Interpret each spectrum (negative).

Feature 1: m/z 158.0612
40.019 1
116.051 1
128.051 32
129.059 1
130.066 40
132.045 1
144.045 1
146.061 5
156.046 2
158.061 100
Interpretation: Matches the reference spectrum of Indole-3-acetaldehyde. Formula C10H9NO, ion [M-H]-, structure O=CCc1c[nH]c2ccccc12. (Organoheterocyclic compounds / Indoles and derivatives). Retention 40 s. CE 77.
Annotated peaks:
- m/z 158.061 C10H8NO- precursor
- m/z 144.045 C9H6NO- loss of CH2
- m/z 130.066 C9H8N- loss of CO
- m/z 128.051 C9H6N- loss of CH2O

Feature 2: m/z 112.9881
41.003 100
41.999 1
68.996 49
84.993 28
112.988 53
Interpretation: Ion C4HO4-, likely [M-H]- of C4H2O4; structure open. Retention 40 s. CE 77.
Annotated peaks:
- m/z 112.988 C4HO4- precursor
- m/z 84.993 C3HO3- loss of CO
- m/z 41.003 C2HO- loss of C2O3
Chance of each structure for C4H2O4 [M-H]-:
- 1,4-dioxine-2,3-dione, O=c1occoc1=O: 12%
- O=C1C=C(O)OC1=O (in silico): 9%
- 4-hydroxyfuran-2,3-dione, O=C1OC=C(O)C1=O: 9%
- not listed: 70%

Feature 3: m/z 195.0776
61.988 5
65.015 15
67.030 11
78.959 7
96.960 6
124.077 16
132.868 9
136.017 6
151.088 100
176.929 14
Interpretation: Ion C9H11N2O3-, likely [M-H]- of C9H12N2O3; structure open. Retention 40 s. CE 77.
Annotated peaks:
- m/z 151.088 C8H11N2O- loss of CO2
- m/z 124.077 C7H10NO- loss of C2HNO2
- m/z 67.030 C3H3N2-
- m/z 65.015 C3HN2-

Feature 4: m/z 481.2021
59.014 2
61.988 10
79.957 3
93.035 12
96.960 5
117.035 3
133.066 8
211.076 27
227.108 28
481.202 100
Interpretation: Ion formula C31H29O5-; adduct and structure open. Likely class: Benzene and substituted derivatives. Retention 40 s. CE 77.
Annotated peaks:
- m/z 481.202 C31H29O5- precursor
- m/z 227.108 C15H15O2-
- m/z 211.076 C14H11O2-
- m/z 133.066 C9H9O-
- m/z 117.035 C8H5O-
- m/z 93.035 C6H5O-
- m/z 59.014 C2H3O2-

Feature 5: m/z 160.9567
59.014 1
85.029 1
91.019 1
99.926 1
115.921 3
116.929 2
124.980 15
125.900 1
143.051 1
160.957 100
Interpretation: Ion C6H3Cl2O-, likely [M-H]- of C6H4Cl2O; structure open. Retention 41 s. CE 77.
Chance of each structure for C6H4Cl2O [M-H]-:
- 3,4-Dichlorophenol, Oc1ccc(Cl)c(Cl)c1: 30%
- 2,3-Dichlorophenol, Oc1cccc(Cl)c1Cl: 6%
- 2,6-Dichlorophenol, Oc1c(Cl)cccc1Cl: 5%
- 2,4-Dichlorophenol, Oc1ccc(Cl)cc1Cl: 4%
- 2,5-Dichlorophenol, Oc1cc(Cl)ccc1Cl: 3%
- not listed: 52%

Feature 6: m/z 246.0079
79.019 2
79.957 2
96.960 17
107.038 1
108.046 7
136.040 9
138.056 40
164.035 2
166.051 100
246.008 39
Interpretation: Ion C8H8NO6S-, likely [M-H]- of C8H9NO6S; structure open. Retention 41 s. CE 77.
Annotated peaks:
- m/z 246.008 C8H8NO6S- precursor
- m/z 166.051 C8H8NO3- loss of SO3
- m/z 138.056 C7H8NO2-
- m/z 136.040 C7H6NO2-
- m/z 108.046 C6H6NO-
- m/z 96.960 HO4S-
Chance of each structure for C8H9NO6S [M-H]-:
- Cc1ncc(CO)c(C=O)c1OS(=O)(=O)O: 14%
- not listed: 86%

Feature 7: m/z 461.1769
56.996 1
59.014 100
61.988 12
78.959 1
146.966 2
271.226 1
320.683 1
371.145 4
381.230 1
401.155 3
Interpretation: The ion is best explained as C23H27ClFN4O3-. Retention 41 s. CE 77.
Annotated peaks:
- m/z 59.014 C2H3O2-

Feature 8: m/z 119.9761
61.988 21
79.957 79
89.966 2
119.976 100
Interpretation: Ion formula C2H2NO3S-; adduct and structure open. Retention 42 s. CE 77.

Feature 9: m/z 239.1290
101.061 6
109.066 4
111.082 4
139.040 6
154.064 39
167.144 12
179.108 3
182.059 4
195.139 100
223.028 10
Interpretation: Ion C13H19O4-, likely [M-H]- of C13H20O4; structure open. Retention 42 s. CE 77.
Annotated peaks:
- m/z 195.139 C12H19O2- loss of CO2
- m/z 167.144 C11H19O- loss of C2O3
- m/z 154.064 C8H10O3-•
- m/z 139.040 C7H7O3-
- m/z 111.082 C7H11O-
- m/z 109.066 C7H9O-
- m/z 101.061 C5H9O2-
Chance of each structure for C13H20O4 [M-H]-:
- CC(C)CC(=O)C1=C(O)C(CC(C)C)OC1=O: 7%
- CC(C)(C)C(=O)C1(O)OC(=O)C=C1C(C)(C)C (in silico): 7%
- not listed: 86%

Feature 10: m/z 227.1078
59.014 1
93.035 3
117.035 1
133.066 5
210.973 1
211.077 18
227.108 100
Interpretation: Ion formula C15H15O2-; adduct and structure open. Likely class: Benzene and substituted derivatives. Retention 42 s. CE 77.
Annotated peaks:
- m/z 227.108 C15H15O2- precursor
- m/z 211.077 C14H11O2- loss of CH4
- m/z 133.066 C9H9O- loss of C6H6O
- m/z 117.035 C8H5O-
- m/z 93.035 C6H5O-
- m/z 59.014 C2H3O2-

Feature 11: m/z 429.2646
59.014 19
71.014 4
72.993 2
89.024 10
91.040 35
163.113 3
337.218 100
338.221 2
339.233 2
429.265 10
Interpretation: Ion formula probably C26H37O5-. Retention 44 s. CE 77.
Annotated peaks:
- m/z 429.265 C26H37O5- precursor
- m/z 337.218 C23H29O2- loss of C3H8O3
- m/z 91.040 C3H7O3-
- m/z 89.024 C3H5O3-
- m/z 59.014 C2H3O2-

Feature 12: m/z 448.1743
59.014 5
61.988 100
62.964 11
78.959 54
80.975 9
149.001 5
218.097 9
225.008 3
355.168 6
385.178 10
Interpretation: Level 4: C19H31NO9P-. Retention 44 s. CE 77.
Annotated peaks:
- m/z 355.168 C18H28O5P- loss of CH3NO4
- m/z 218.097 C16H12N-
- m/z 149.001 C4H6O4P-
- m/z 80.975 H2O3P-
- m/z 78.959 O3P-
- m/z 59.014 C2H3O2-

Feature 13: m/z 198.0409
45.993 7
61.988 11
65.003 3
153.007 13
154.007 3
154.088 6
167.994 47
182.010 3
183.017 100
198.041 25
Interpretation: Ion formula C8H8NO5-; adduct and structure open. Retention 44 s. CE 77.
Annotated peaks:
- m/z 198.041 C8H8NO5- precursor
- m/z 183.017 C7H5NO5-•

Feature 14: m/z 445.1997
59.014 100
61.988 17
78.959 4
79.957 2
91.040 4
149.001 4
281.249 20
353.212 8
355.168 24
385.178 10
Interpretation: The ion is best explained as C21H34O8P-. Retention 44 s. CE 77.
Annotated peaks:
- m/z 385.178 C19H30O6P- loss of C2H4O2
- m/z 355.168 C18H28O5P- loss of C3H6O3
- m/z 281.249 C18H33O2-
- m/z 149.001 C4H6O4P-
- m/z 78.959 O3P-
- m/z 59.014 C2H3O2-

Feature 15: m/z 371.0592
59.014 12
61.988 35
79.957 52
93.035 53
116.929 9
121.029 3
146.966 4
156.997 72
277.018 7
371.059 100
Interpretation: Ion formula C19H15O6S-; adduct and structure open. Retention 45 s. CE 77.
Annotated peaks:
- m/z 371.059 C19H15O6S- precursor
- m/z 277.018 C13H9O5S- loss of C6H6O
- m/z 156.997 C6H5O3S-
- m/z 93.035 C6H5O-
- m/z 59.014 C2H3O2-

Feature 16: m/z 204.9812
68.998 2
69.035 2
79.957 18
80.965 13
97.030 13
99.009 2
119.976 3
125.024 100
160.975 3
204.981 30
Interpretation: Ion formula probably C6H5O6S-. Retention 46 s. CE 77.
Annotated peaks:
- m/z 204.981 C6H5O6S- precursor
- m/z 125.024 C6H5O3- loss of SO3
- m/z 97.030 C5H5O2-
- m/z 80.965 HO3S-
Chance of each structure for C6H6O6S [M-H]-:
- 3-Hydroxy-2-methyl-4-pyrone sulfate, Cc1occc(=O)c1OS(=O)(=O)O: 30%
- not listed: 70%

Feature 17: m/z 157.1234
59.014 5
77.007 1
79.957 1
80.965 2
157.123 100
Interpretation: Ion C9H17O2-, likely [M-H]- of C9H18O2; structure open. Retention 46 s. CE 77.
Annotated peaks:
- m/z 157.123 C9H17O2- precursor
- m/z 59.014 C2H3O2- loss of C7H14
Chance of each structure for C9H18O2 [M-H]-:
- 3,5,5-trimethyl-hexanoic acid, CC(CC(=O)O)CC(C)(C)C: 17%
- not listed: 83%

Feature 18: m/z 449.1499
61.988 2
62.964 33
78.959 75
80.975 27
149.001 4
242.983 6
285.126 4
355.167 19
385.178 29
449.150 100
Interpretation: Ion C19H31O8P2-, likely [M-H]- of C19H32O8P2; structure open. Retention 47 s. CE 77.
Annotated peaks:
- m/z 449.150 C19H31O8P2- precursor
- m/z 355.167 C18H28O5P- loss of CH3O3P
- m/z 285.126 C14H22O4P-
- m/z 242.983 C5H9O7P2-
- m/z 149.001 C4H6O4P-
- m/z 80.975 H2O3P-
- m/z 78.959 O3P-

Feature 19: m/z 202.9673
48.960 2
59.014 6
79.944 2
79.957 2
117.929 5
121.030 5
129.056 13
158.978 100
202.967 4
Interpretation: Ion C8H5Cl2O2-, likely [M-H]- of C8H6Cl2O2; structure open. Retention 52 s. CE 77.
Annotated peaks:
- m/z 202.967 C8H5Cl2O2- precursor
- m/z 158.978 C7H5Cl2- loss of CO2
- m/z 121.030 C7H5O2- loss of CCl2
- m/z 59.014 C2H3O2-

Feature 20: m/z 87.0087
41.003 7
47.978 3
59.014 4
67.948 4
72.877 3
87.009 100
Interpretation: Ion formula C3H3O3-; adduct and structure open. Retention 53 s. CE 77.
Annotated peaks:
- m/z 87.009 C3H3O3- precursor
- m/z 59.014 C2H3O2- loss of CO
- m/z 41.003 C2HO- loss of CH2O2

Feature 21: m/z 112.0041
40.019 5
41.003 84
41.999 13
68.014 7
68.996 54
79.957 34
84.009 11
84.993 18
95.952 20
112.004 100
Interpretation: Ion C4H2NO3-, likely [M-H]- of C4H3NO3; structure open. Retention 54 s. CE 77.
Annotated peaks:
- m/z 112.004 C4H2NO3- precursor
- m/z 84.993 C3HO3- loss of HCN
- m/z 84.009 C3H2NO2- loss of CO
- m/z 68.014 C3H2NO- loss of CO2
- m/z 41.999 CNO- loss of C3H2O2
- m/z 41.003 C2HO- loss of C2HNO2
- m/z 40.019 C2H2N- loss of C2O3
Chance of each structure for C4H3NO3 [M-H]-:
- Isoxazole-4-carboxylic acid, O=C(O)c1cnoc1: 19%
- 5-hydroxy-1,3-oxazole-4-carbaldehyde, O=Cc1ncoc1O: 4%
- O=Cc1c[nH]oc1=O (in silico): 4%
- not listed: 73%

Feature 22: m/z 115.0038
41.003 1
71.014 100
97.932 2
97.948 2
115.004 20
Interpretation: Ion formula C4H3O4-; adduct and structure open. Retention 56 s. CE 77.
Annotated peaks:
- m/z 115.004 C4H3O4- precursor
- m/z 71.014 C3H3O2- loss of CO2

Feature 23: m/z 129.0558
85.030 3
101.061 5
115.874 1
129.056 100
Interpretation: Ion formula C6H9O3-; adduct and structure open. Retention 61 s. CE 77.
Annotated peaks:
- m/z 129.056 C6H9O3- precursor
- m/z 101.061 C5H9O2- loss of CO
- m/z 85.030 C4H5O2- loss of C2H4O

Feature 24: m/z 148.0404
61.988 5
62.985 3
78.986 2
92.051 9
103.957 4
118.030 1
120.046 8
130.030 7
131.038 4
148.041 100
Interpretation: Ion formula C8H6NO2-; adduct and structure open. Likely class: Indoles and derivatives. Retention 62 s. CE 77.
Annotated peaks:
- m/z 148.041 C8H6NO2- precursor
- m/z 131.038 C8H5NO-•
- m/z 120.046 C7H6NO- loss of CO
- m/z 118.030 C7H4NO- loss of CH2O
- m/z 92.051 C6H6N- loss of C2O2

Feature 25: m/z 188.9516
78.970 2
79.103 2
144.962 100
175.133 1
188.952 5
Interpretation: Ion C7H3Cl2O2-, likely [M-H]- of C7H4Cl2O2; structure open. Likely class: Benzene and substituted derivatives. Retention 64 s. CE 77.
Annotated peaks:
- m/z 188.952 C7H3Cl2O2- precursor
- m/z 144.962 C6H3Cl2- loss of CO2
Chance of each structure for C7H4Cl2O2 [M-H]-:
- 2,4-Dichlorobenzoic acid, O=C(O)c1ccc(Cl)cc1Cl: 41%
- 3,4-dichlorobenzoic acid, O=C(O)c1ccc(Cl)c(Cl)c1: 15%
- 2,5-dichlorobenzoic acid, O=C(O)c1cc(Cl)ccc1Cl: 14%
- not listed: 30%

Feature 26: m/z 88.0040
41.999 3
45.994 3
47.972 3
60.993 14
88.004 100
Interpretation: Ion formula C2H2NO3-; adduct and structure open. Likely class: Carboxylic acids and derivatives. Retention 66 s. CE 77.
Annotated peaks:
- m/z 88.004 C2H2NO3- precursor
- m/z 60.993 CHO3- loss of HCN
- m/z 41.999 CNO- loss of CH2O2

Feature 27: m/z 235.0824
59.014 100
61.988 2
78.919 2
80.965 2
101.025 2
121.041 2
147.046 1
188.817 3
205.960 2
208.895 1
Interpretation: Ion formula C9H15O7-; adduct and structure open. Retention 69 s. CE 77.
Annotated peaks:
- m/z 59.014 C2H3O2-

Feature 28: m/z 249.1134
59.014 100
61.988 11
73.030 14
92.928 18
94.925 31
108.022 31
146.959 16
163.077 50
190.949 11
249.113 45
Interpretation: Ion formula C14H17O4-; adduct and structure open. Retention 74 s. CE 77.
Annotated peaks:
- m/z 249.113 C14H17O4- precursor
- m/z 163.077 C10H11O2- loss of C4H6O2
- m/z 108.022 C6H4O2-•
- m/z 73.030 C3H5O2-
- m/z 59.014 C2H3O2-

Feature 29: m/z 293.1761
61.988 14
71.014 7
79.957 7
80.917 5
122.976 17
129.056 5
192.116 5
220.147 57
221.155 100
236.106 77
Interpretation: Ion formula C17H25O4-; adduct and structure open. Retention 78 s. CE 77.
Annotated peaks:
- m/z 236.106 C13H16O4-•
- m/z 221.155 C14H21O2- loss of C3H4O2
- m/z 220.147 C14H20O2-•
- m/z 129.056 C6H9O3-
- m/z 71.014 C3H3O2-

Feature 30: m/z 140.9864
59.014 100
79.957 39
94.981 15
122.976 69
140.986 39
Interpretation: Ion formula C2H5O5S-; adduct and structure open. Likely class: Organic sulfonic acids and derivatives. Retention 82 s. CE 77.
Annotated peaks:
- m/z 140.986 C2H5O5S- precursor
- m/z 122.976 C2H3O4S- loss of H2O
- m/z 94.981 CH3O3S- loss of CH2O2
- m/z 59.014 C2H3O2- loss of H2O3S

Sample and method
Organism: Mus musculus
Acquired on: Thermo orbitrap exploris 240
Preparation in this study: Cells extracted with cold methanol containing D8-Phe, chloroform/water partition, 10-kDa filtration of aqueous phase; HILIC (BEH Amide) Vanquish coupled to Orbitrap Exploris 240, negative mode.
Treatment: unlabeled BCAA
Material: differentiated brown adipocytes
Genotype: control (empty vector)
This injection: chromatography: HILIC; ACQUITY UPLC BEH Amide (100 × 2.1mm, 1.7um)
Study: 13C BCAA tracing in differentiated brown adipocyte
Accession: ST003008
